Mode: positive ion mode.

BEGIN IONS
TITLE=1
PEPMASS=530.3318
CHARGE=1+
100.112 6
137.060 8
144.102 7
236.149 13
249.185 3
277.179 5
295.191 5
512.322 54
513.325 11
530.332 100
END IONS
Formula only (level 4): C27H47NO9, [M+H]+. RT 650 s.
Peak assignments: 530.332 = C27H48NO9+ precursor; 512.322 = C27H46NO8+ loss of H2O; 295.191 = C17H27O4+; 277.179 = C17H25O3+; 249.185 = C16H25O2+; 236.149 = C10H22NO5+; 144.102 = C7H14NO2+; 137.060 = C8H9O2+; 100.112 = C6H14N+

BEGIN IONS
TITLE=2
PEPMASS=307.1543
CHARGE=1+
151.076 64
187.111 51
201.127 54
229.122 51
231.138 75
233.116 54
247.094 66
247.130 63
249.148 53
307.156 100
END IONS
The ion is C17H23O5+. Estimated probability 1.00. RT 656 s.
Peak assignments: 307.156 = C17H23O5+ precursor; 249.148 = C15H21O3+ loss of C2H2O2; 231.138 = C15H19O2+ loss of C2H4O3; 229.122 = C15H17O2+ loss of C2H6O3; 201.127 = C14H17O+; 187.111 = C13H15O+; 151.076 = C9H11O2+

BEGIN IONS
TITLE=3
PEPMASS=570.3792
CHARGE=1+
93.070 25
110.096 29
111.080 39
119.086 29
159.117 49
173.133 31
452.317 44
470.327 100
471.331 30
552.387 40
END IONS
The ion is C34H52NO6+. Estimated probability 0.99. RT 661 s.
Peak assignments: 470.327 = C29H44NO4+; 452.317 = C29H42NO3+; 173.133 = C13H17+; 159.117 = C12H15+; 119.086 = C9H11+; 111.080 = C7H11O+; 110.096 = C7H12N+; 93.070 = C7H9+

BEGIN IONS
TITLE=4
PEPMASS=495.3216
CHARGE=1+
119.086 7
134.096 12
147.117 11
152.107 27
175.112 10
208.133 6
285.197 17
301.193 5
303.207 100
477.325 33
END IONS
The ion is C30H43N2O4+. Estimated probability 0.97. RT 669 s.
Peak assignments: 303.207 = C18H27N2O2+; 285.197 = C18H25N2O+; 208.133 = C12H18NO2+; 175.112 = C12H15O+; 152.107 = C9H14NO+; 147.117 = C11H15+; 134.096 = C9H12N+; 119.086 = C9H11+

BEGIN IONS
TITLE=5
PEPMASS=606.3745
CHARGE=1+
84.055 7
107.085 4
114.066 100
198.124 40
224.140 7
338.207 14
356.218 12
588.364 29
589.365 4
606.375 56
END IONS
Tentative composition C32H52N3O8+. Estimated probability 0.64. RT 695 s.
Peak assignments: 606.375 = C32H52N3O8+ precursor; 588.364 = C32H50N3O7+ loss of H2O; 356.218 = C17H30N3O5+; 338.207 = C17H28N3O4+; 224.140 = C11H18N3O2+; 198.124 = C9H16N3O2+; 114.066 = C4H8N3O+; 107.085 = C8H11+; 84.055 = C3H6N3+

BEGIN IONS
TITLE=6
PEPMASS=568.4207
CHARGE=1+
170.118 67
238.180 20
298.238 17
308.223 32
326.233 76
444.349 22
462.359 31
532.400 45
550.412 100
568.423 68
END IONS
The ion is C32H58NO7+. Estimated probability 0.99. RT 779 s.
Peak assignments: 568.423 = C32H58NO7+ precursor; 550.412 = C32H56NO6+ loss of H2O; 532.400 = C32H54NO5+ loss of 2 H2O; 462.359 = C28H48NO4+; 326.233 = C18H32NO4+; 308.223 = C18H30NO3+; 298.238 = C17H32NO3+; 238.180 = C14H24NO2+; 170.118 = C9H16NO2+

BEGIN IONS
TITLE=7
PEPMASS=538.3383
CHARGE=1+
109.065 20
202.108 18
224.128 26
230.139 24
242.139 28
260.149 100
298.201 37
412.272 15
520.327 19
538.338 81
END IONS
Tentative composition C29H48NO8+. Estimated probability 0.68. RT 792 s.
Peak assignments: 538.338 = C29H48NO8+ precursor; 520.327 = C29H46NO7+ loss of H2O; 298.201 = C16H28NO4+; 260.149 = C12H22NO5+; 242.139 = C12H20NO4+; 230.139 = C11H20NO4+; 224.128 = C12H18NO3+; 202.108 = C9H16NO4+; 109.065 = C7H9O+

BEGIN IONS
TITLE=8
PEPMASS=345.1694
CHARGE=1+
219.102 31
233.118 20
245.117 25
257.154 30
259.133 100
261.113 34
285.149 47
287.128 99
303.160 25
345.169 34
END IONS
The ion is C20H25O5+. Estimated probability 1.00. RT 823 s.
Peak assignments: 345.169 = C20H25O5+ precursor; 303.160 = C18H23O4+ loss of C2H2O; 287.128 = C17H19O4+ loss of C3H6O; 285.149 = C18H21O3+ loss of C2H4O2; 261.113 = C15H17O4+ loss of C5H8O; 259.133 = C16H19O3+ loss of C4H6O2; 257.154 = C17H21O2+ loss of C3H4O3; 245.117 = C15H17O3+; 233.118 = C14H17O3+; 219.102 = C13H15O3+

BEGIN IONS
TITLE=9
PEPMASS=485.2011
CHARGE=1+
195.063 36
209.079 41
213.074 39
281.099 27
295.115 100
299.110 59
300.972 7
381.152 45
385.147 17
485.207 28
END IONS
Likely formula C21H34O11 ([M+Na]+, ion C21H34NaO11+). Likely class: Carboxylic acids and derivatives. Estimated probability 1.00. RT 828 s.
Structure candidates for C21H34O11 [M+Na]+, most likely first: COC(=O)CC(C)OC(=O)CC(C)OC(=O)CC(C)OC(=O)CC(C)OC(=O)CC(C)O (in silico) (0.23); none of these (0.77)
Peak assignments: 385.147 = C16H26NaO9+; 381.152 = C17H26NaO8+; 299.110 = C12H20NaO7+; 295.115 = C13H20NaO6+; 281.099 = C12H18NaO6+; 213.074 = C8H14NaO5+; 209.079 = C9H14NaO4+; 195.063 = C8H12NaO4+

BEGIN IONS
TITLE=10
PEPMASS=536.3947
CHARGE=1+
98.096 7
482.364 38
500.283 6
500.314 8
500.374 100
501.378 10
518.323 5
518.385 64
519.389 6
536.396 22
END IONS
The ion is C31H54NO6+. Estimated probability 0.99. RT 851 s.
Peak assignments: 536.396 = C31H54NO6+ precursor; 518.385 = C31H52NO5+ loss of H2O; 500.374 = C31H50NO4+ loss of 2 H2O; 482.364 = C31H48NO3+ loss of 3 H2O; 98.096 = C6H12N+

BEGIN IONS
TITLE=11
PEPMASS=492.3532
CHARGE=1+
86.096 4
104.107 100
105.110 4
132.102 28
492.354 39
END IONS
Tentative composition C25H50NO8+. Estimated probability 0.57. RT 925 s.
Peak assignments: 492.354 = C25H50NO8+ precursor; 132.102 = C6H14NO2+; 104.107 = C5H14NO+

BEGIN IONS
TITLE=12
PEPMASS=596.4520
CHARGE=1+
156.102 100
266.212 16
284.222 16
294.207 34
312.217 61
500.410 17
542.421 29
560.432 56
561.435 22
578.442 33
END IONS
The ion is C34H62NO7+. Estimated probability 0.91. RT 926 s.
Peak assignments: 578.442 = C34H60NO6+ loss of H2O; 560.432 = C34H58NO5+ loss of 2 H2O; 542.421 = C34H56NO4+ loss of 3 H2O; 500.410 = C32H54NO3+ loss of C2H8O4; 312.217 = C17H30NO4+; 294.207 = C17H28NO3+; 284.222 = C16H30NO3+; 266.212 = C16H28NO2+; 156.102 = C8H14NO2+

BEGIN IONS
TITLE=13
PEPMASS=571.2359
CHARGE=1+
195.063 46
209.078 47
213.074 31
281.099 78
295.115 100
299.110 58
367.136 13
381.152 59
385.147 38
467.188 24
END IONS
Likely formula C25H40O13 ([M+Na]+, ion C25H40NaO13+). Estimated probability 0.99. RT 928 s.
Structure candidates for C25H40O13 [M+Na]+, most likely first: COC(=O)CC(C)OC(=O)CC(C)OC(=O)CC(C)OC(=O)CC(C)OC(=O)CC(C)OC(=O)CC(C)O (in silico) (0.18); CCC(O)C(=O)OC(CC)C(=O)OC(CC)C(=O)OC(CC)C(=O)OC(CC)C(=O)OC(CC)C(=O)OC (0.04); none of these (0.78)
Peak assignments: 467.188 = C21H32NaO10+; 385.147 = C16H26NaO9+; 381.152 = C17H26NaO8+; 367.136 = C16H24NaO8+; 299.110 = C12H20NaO7+; 295.115 = C13H20NaO6+; 281.099 = C12H18NaO6+; 213.074 = C8H14NaO5+; 209.078 = C9H14NaO4+; 195.063 = C8H12NaO4+

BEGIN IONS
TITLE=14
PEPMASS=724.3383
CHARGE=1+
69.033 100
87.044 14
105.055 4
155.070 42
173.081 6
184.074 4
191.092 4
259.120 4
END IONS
Likely formula C32H50O17 ([M+NH4]+, ion C32H54NO17+). Likely class: Carboxylic acids and derivatives. Estimated probability 0.96. RT 953 s.
Structure candidates for C32H50O17 [M+NH4]+, most likely first: CC(O)CC(=O)OC(C)CC(=O)OC(C)CC(=O)OC(C)CC(=O)OC(C)CC(=O)OC(C)CC(=O)OC(C)CC(=O)OC(C)CC(=O)O (in silico) (0.23); none of these (0.77)
Peak assignments: 191.092 = C8H15O5+; 173.081 = C8H13O4+; 155.070 = C8H11O3+; 105.055 = C4H9O3+; 87.044 = C4H7O2+; 69.033 = C4H5O+

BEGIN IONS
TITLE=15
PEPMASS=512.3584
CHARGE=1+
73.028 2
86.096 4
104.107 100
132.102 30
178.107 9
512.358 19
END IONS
Precursor ion composition C28H50NO7+; no structure assigned. RT 959 s.
Peak assignments: 512.358 = C28H50NO7+ precursor; 178.107 = C7H16NO4+; 132.102 = C6H14NO2+; 104.107 = C5H14NO+

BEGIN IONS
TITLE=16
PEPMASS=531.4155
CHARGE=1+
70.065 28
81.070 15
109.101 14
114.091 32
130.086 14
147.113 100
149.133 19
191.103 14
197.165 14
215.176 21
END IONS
The ion is C32H55N2O4+. Likely class: Prenol lipids. Estimated probability 0.95. RT 975 s.
Peak assignments: 215.176 = C11H23N2O2+; 197.165 = C11H21N2O+; 191.103 = C7H15N2O4+; 149.133 = C11H17+; 147.113 = C6H15N2O2+; 130.086 = C6H12NO2+; 114.091 = C6H12NO+; 109.101 = C8H13+; 81.070 = C6H9+; 70.065 = C4H8N+

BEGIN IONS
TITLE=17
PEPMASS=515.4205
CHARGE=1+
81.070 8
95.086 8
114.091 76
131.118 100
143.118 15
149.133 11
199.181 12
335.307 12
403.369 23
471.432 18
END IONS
Likely formula C32H54N2O3 ([M+H]+, ion C32H55N2O3+). Likely class: Prenol lipids. Estimated probability 0.93. RT 977 s.
Peak assignments: 471.432 = C31H55N2O+ loss of CO2; 403.369 = C26H47N2O+; 335.307 = C21H39N2O+; 199.181 = C11H23N2O+; 149.133 = C11H17+; 143.118 = C7H15N2O+; 131.118 = C6H15N2O+; 114.091 = C6H12NO+; 95.086 = C7H11+; 81.070 = C6H9+

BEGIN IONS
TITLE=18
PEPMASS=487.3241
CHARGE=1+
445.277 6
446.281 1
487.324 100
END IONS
The ion is C24H48NaO8+. Estimated probability 0.99. RT 996 s.
Structure candidates for C24H48O8 [M+Na]+, most likely first: CCCCCCCCC(=O)OCCOCCOCCOCCOCCOCCOC(C)C (0.08); C=CCOCCOCCOCCOCCOCCOCCOCCOCCCCCCC (0.04); C=CCOCC(C)OCC(C)OCC(C)OCC(C)OCC(C)OCC(C)OCC(C)O (in silico) (0.03); none of these (0.85)
Peak assignments: 487.324 = C24H48NaO8+ precursor; 445.277 = C21H42NaO8+ loss of C3H6

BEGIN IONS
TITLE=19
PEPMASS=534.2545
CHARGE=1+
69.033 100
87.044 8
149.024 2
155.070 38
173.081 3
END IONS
Likely formula C24H36O12 ([M+NH4]+, ion C24H40NO12+). Likely class: Carboxylic acids and derivatives. Estimated probability 0.85. RT 1024 s.
Structure candidates for C24H36O12 [M+NH4]+, most likely first: CC1CC(=O)OC(C)CC(=O)OC(C)CC(=O)OC(C)CC(=O)OC(C)CC(=O)OC(C)CC(=O)O1 (0.41); none of these (0.59)
Peak assignments: 155.070 = C8H11O3+; 87.044 = C4H7O2+; 69.033 = C4H5O+

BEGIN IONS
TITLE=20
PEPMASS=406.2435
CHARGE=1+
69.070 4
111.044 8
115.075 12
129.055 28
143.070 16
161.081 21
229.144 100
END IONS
Likely formula C19H32O8 ([M+NH4]+, ion C19H36NO8+). Estimated probability 0.99. RT 1027 s.
Structure candidates for C19H32O8 [M+NH4]+, most likely first: COC(=O)CCCCC(=O)OCC(C)(C)COC(=O)CCCCC(=O)OC (in silico) (0.12); none of these (0.88)
Peak assignments: 229.144 = C12H21O4+; 161.081 = C7H13O4+; 143.070 = C7H11O3+; 129.055 = C6H9O3+; 115.075 = C6H11O2+; 111.044 = C6H7O2+

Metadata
Source given for the study: environmental samples
Mass spectrometer: Q Exactive
Preparation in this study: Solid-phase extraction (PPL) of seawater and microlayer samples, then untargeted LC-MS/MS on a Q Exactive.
Material: total organic matter
Extract: solid-phase extraction (PPL)
Setting: seaspray mesocosm
Title: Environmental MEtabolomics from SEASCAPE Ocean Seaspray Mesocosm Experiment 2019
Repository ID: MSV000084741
